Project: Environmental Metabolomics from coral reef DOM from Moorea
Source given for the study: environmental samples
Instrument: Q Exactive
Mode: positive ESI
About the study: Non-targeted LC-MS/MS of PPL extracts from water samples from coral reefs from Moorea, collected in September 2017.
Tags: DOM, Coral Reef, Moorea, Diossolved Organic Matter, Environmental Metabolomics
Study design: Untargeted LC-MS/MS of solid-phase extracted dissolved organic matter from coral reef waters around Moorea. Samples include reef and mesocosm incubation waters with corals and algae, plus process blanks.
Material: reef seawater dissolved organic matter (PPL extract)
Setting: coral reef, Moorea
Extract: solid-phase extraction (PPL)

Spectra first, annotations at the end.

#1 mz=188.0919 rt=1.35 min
Tall (above 30% of base peak): [128.071 [C6H10NO2+ (loss of C2H4O2)], 146.081 [C6H12NO3+ (loss of C2H2O)]]
Medium (5-30%): [83.049 [C5H7O+ (loss of C3H7NO3)], 84.045, 86.060 [C4H8NO+ (loss of C4H6O3)], 96.044, 110.060 [C6H8NO+ (loss of C2H6O3)], 111.044 [C6H7O2+ (loss of C2H7NO2)], 114.055, 126.055, 156.066, 170.081 [C8H12NO3+ (loss of H2O)], 188.092 [C8H14NO4+ (precursor)]]
Short (below 5%): [82.029, 82.065 [C5H8N+ (loss of C3H6O4)], 97.029, 98.060, 100.076 [C5H10NO+ (loss of C3H4O3)], 129.055 [C6H9O3+ (loss of C2H5NO)], 142.050, 152.071]
#2 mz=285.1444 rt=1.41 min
Tall (above 30% of base peak): [285.144 [C13H21N2O5+ (precursor)]]
Medium (5-30%): [128.042, 197.092 [C9H13N2O3+ (loss of C4H8O2)], 226.132 [C11H18N2O3+•], 241.082 [C10H13N2O5+ (loss of C3H8)], 270.121 [C12H18N2O5+•]]
Short (below 5%): [105.037, 105.070, 113.060, 127.039, 135.081, 138.055 [C7H8NO2+ (loss of C6H13NO3)], 194.081, 195.113 [C10H15N2O2+ (loss of C3H6O3)], 200.064, 225.124, 236.085, 239.104, 267.098, 267.132]
#3 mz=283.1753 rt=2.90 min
Tall (above 30% of base peak): [89.060 [C4H9O2+ (piece *CCOCCO)], 133.086 [C6H13O3+ (piece *CCOCCOCCO)]]
Medium (5-30%): [177.113 [C8H17O4+ (piece *CCOCCOCCOCCO)], 283.175 [C12H27O7+ (precursor)]]
Short (below 5%): [87.044 [C4H7O2+ (loss of C8H20O5)], 195.123 [C8H19O5+ (piece *OCCOCCOCCOCCO)], 239.149 [C10H23O6+ (loss of C2H4O)]]
#4 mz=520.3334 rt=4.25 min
Tall (above 30% of base peak): [89.060 [C4H9O2+ (piece *CCOCCO)], 133.086 [C6H13O3+ (piece *CCOCCOCCO)]]
Medium (5-30%): [87.044 [C4H7O2+], 177.112 [C8H17O4+ (piece *CCOCCOCCOCCO)], 503.307 [C22H47O12+ (loss of NH3)]]
Short (below 5%): [131.070 [C6H11O3+], 175.097 [C8H15O4+], 221.139 [C10H21O5+ (piece *CCOCCOCCOCCOCCO)]]
#5 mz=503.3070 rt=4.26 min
Tall (above 30% of base peak): [89.060 [C4H9O2+], 133.086 [C6H13O3+]]
Medium (5-30%): [87.044 [C4H7O2+], 177.113 [C8H17O4+]]
Short (below 5%): [107.086, 109.065, 111.044, 131.070 [C6H11O3+], 422.151, 447.346, 471.181]
#6 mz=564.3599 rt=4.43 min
Tall (above 30% of base peak): [89.060 [C4H9O2+ (piece *CCOCCO)], 133.086 [C6H13O3+ (piece *CCOCCOCCO)]]
Medium (5-30%): [87.044 [C4H7O2+], 177.112 [C8H17O4+ (piece *CCOCCOCCOCCO)], 547.333 [C24H51O13+ (loss of NH3)]]
Short (below 5%): [131.071 [C6H11O3+], 175.097 [C8H15O4+], 221.139 [C10H21O5+ (piece *CCOCCOCCOCCOCCO)]]
#7 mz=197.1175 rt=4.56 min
Tall (above 30% of base peak): [107.086 [C8H11+ (loss of C3H6O3)], 133.101 [C10H13+ (loss of CH2O2 + H2O)], 135.117 [C10H15+ (loss of CH2O3)], 161.096 [C11H13O+ (loss of 2 H2O)], 179.107 [C11H15O2+ (loss of H2O)], 197.117 [C11H17O3+ (precursor)]]
Medium (5-30%): [81.070 [C6H9+ (loss of C5H8O3)], 91.054 [C7H7+ (loss of C4H10O3)], 93.070 [C7H9+ (loss of C4H8O3)], 95.049 [C6H7O+ (loss of C5H10O2)], 105.070 [C8H9+ (loss of C3H8O3)], 109.065 [C7H9O+ (loss of C4H8O2)], 109.101 [C8H13+ (loss of C3H4O3)], 119.086 [C9H11+ (loss of C2H6O3)], 123.081 [C8H11O+ (loss of C3H6O2)], 137.060 [C8H9O2+ (loss of C3H8O)], 137.096 [C9H13O+ (loss of C2H4O2)], 140.034, 141.038, 151.112 [C10H15O+ (loss of CH2O2)], 183.049]
Short (below 5%): [79.054 [C6H7+ (loss of C5H10O3)], 95.085 [C7H11+ (loss of C4H6O3)], 121.065 [C8H9O+ (loss of C3H8O2)], 123.044 [C7H7O2+ (loss of C4H10O)], 123.117 [C9H15+ (loss of C2H2O3)], 135.081 [C9H11O+ (loss of C2H6O2)], 151.076 [C9H11O2+ (loss of C2H6O)], 165.055, 179.074, 182.045, 182.077]
#8 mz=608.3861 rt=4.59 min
Tall (above 30% of base peak): [89.060 [C4H9O2+], 133.086 [C6H13O3+]]
Medium (5-30%): [87.044 [C4H7O2+], 177.112 [C8H17O4+], 591.360]
Short (below 5%): [131.071, 175.097, 221.139 [C10H21O5+]]
#9 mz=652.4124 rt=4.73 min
Tall (above 30% of base peak): [89.060 [C4H9O2+], 133.086 [C6H13O3+]]
Medium (5-30%): [87.044 [C4H7O2+], 174.113, 177.112 [C8H17O4+], 230.175]
Short (below 5%): [107.070, 131.071 [C6H11O3+], 175.097 [C8H15O4+], 221.139 [C10H21O5+], 635.386 [C28H59O15+ (loss of NH3)]]
#10 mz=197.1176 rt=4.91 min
Tall (above 30% of base peak): [107.086 [C8H11+ (loss of C3H6O3)], 133.101 [C10H13+ (loss of CH2O2 + H2O)], 135.117 [C10H15+ (loss of CH2O3)], 161.096 [C11H13O+ (loss of 2 H2O)], 179.107 [C11H15O2+ (loss of H2O)], 197.117 [C11H17O3+ (precursor)]]
Medium (5-30%): [93.070 [C7H9+ (loss of C4H8O3)], 105.070 [C8H9+ (loss of C3H8O3)], 137.096 [C9H13O+ (loss of C2H4O2)], 151.112 [C10H15O+ (loss of CH2O2)]]
Short (below 5%): [91.054 [C7H7+ (loss of C4H10O3)], 95.049 [C6H7O+ (loss of C5H10O2)], 109.065 [C7H9O+ (loss of C4H8O2)], 109.101 [C8H13+ (loss of C3H4O3)], 119.086 [C9H11+ (loss of C2H6O3)], 121.065 [C8H9O+ (loss of C3H8O2)], 123.044 [C7H7O2+ (loss of C4H10O)], 137.060 [C8H9O2+ (loss of C3H8O)], 165.055]
#11 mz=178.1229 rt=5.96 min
Tall (above 30% of base peak): [105.070 [C8H9+ (piece *CCc1ccccc1)], 122.097 [C8H12N+ (piece *NCCc1ccccc1)]]
Medium (5-30%): [178.123 [C11H16NO+ (precursor)]]
#12 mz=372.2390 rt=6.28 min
Tall (above 30% of base peak): [85.029 [C4H5O2+], 133.101 [C10H13+], 151.112 [C10H15O+], 215.128 [C11H19O4+ (loss of C8H15NO2)], 372.239 [C19H34NO6+ (precursor)]]
Medium (5-30%): [91.054 [C7H7+], 105.070 [C8H9+], 107.086 [C8H11+], 109.101 [C8H13+], 119.086 [C9H11+], 144.102 [C7H14NO2+], 161.096 [C11H13O+], 179.107 [C11H15O2+ (loss of C8H19NO4)], 197.117 [C11H17O3+ (loss of C8H17NO3)], 217.087, 229.143 [C12H21O4+ (loss of C7H13NO2)], 231.102, 249.112, 259.133 [C16H19O3+ (loss of C3H15NO3)], 277.108, 277.144 [C16H21O4+ (loss of C3H13NO2)], 281.138, 291.159 [C17H23O4+ (loss of C2H11NO2)], 295.118, 295.154 [C16H23O5+ (loss of C3H11NO)], 299.149 [C15H23O6+ (loss of C4H11N)], 305.102, 305.138, 309.133, 313.165 [C16H25O6+ (loss of C3H9N)], 319.155, 323.113, 323.149, 337.128, 337.165, 355.139]

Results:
1 (188.0919): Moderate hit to Alaremycin 2, CC(=O)NC(C)C(=O)CCC(=O)O; C8H13NO4 as [M+H]+. The formula is firmer than the structure. (Organic acids and derivatives / Keto acids and derivatives)
2 (285.1444): Level 2: Palythene | C13H20N2O5 | [M+H]+ | CC=CNC1=C(OC)C(=NCC(=O)O)CC(O)(CO)C1 Alternative with the same formula: CCC=NC1=C(OC)C(=NCC(=O)O)CC(O)(CO)C1. Belongs to Carboxylic acids and derivatives.
3 (283.1753): [M+H]+ of Hexaethylene glycol (C12H26O7); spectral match. OCCOCCOCCOCCOCCOCCO
4 (520.3334): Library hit: undecaethylene glycol; C22H46O12; [M+NH4]+; OCCOCCOCCOCCOCCOCCOCCOCCOCCOCCOCCO.
5 (503.3070): Level 3: C22H46O12 | [M+H]+ | undecaethylene glycol or isomer | OCCOCCOCCOCCOCCOCCOCCOCCOCCOCCOCCO
6 (564.3599): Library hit: dodecaethylene glycol; C24H50O13; [M+NH4]+; OCCOCCOCCOCCOCCOCCOCCOCCOCCOCCOCCOCCO.
7 (197.1175): Neutral formula C11H16O3 ([M+H]+); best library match Loliolide, SMILES CC1(C)CC(O)CC2(C)OC(=O)C=C12.
8 (608.3861): Level 3: C26H54O14 | [M+NH4]+ | HO-PEG13-OH or isomer | OCCOCCOCCOCCOCCOCCOCCOCCOCCOCCOCCOCCOCCO
9 (652.4124): [M+NH4]+ of C28H58O15. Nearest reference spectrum HO-PEG14-OH, OCCOCCOCCOCCOCCOCCOCCOCCOCCOCCOCCOCCOCCOCCO; the fit is partial, so an isomer is as likely.
10 (197.1176): [M+H]+ of Loliolide (C11H16O3); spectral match. O1C(=O)C=C2C(C)(C)CC(O)CC12C. Belongs to Benzofurans.
11 (178.1229): Neutral formula C11H15NO ([M+H]+); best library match N-Phenethylpropionamide, SMILES CCC(=O)NCCc1ccccc1. Stereochemistry is not determined. Compound class: Benzene and substituted derivatives.
12 (372.2390): Level 3: CAR 12:2;O2 | C19H33NO6 | [M+H]+.
